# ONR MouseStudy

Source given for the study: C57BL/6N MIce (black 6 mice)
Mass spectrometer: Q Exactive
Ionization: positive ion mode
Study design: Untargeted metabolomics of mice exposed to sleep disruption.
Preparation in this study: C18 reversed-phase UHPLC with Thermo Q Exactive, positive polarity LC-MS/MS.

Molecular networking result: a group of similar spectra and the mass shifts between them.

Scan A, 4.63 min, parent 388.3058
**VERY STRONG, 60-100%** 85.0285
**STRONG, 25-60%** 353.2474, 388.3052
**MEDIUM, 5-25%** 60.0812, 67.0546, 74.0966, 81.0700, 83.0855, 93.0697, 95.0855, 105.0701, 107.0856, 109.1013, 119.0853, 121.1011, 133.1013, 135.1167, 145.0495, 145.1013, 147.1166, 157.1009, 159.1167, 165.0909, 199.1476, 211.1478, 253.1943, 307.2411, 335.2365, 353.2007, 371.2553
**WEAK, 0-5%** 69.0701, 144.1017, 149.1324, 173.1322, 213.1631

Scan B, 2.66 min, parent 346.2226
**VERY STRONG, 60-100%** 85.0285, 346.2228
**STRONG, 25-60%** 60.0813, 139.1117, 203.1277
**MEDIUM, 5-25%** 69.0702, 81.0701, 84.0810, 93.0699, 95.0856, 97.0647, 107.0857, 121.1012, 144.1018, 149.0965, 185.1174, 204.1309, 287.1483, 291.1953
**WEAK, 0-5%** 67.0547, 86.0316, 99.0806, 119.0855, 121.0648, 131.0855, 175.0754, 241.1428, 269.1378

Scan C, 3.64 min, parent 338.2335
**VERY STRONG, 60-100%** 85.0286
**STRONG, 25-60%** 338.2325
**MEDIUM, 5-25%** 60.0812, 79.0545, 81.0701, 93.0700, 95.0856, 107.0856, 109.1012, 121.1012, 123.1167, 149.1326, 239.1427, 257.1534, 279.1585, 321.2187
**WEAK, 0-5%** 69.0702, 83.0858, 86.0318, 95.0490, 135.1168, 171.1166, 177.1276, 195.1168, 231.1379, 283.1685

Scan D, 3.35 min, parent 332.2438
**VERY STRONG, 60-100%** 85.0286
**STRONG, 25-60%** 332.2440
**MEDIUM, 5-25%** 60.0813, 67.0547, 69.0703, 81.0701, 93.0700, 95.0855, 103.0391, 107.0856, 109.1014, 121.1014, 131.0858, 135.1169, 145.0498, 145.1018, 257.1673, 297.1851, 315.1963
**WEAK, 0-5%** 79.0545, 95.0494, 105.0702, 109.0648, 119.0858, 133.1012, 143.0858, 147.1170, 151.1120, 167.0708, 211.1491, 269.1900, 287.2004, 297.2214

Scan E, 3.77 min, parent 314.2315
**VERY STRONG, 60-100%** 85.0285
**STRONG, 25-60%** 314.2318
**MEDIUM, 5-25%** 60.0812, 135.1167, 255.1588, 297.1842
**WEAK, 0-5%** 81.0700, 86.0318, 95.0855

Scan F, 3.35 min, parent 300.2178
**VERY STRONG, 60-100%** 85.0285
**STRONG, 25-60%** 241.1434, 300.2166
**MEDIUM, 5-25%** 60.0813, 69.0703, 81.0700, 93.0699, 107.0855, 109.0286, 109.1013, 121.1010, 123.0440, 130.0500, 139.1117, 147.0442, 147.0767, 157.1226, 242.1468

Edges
D = E +H2O (18.0124)
C = E +C2 (24.0020)
E = F +CH2 (14.0137)
A = D +C4H8 (56.0619)
B = F +CH2O2 (46.0048)

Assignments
E: acylcarnitine; CAR 10:1; C17H31NO4; [M+H]+.
D: CAR 10:0;O, C17H33NO5, [M+H]+; acylcarnitine by its class-specific fragments.
C: Fragments are those of a acylcarnitine. Mass fits CAR 12:3, C19H31NO4, as [M+H]+.
F: Fragments are those of a acylcarnitine. Mass fits CAR 9:1, C16H29NO4, as [M+H]+. The chain is known only by its carbons and double bonds.
A: Lipid: CAR 14:0;O (C21H41NO5, [M+H]+).
B: acylcarnitine; CAR 10:1;O2; C17H31NO6; [M+H]+.
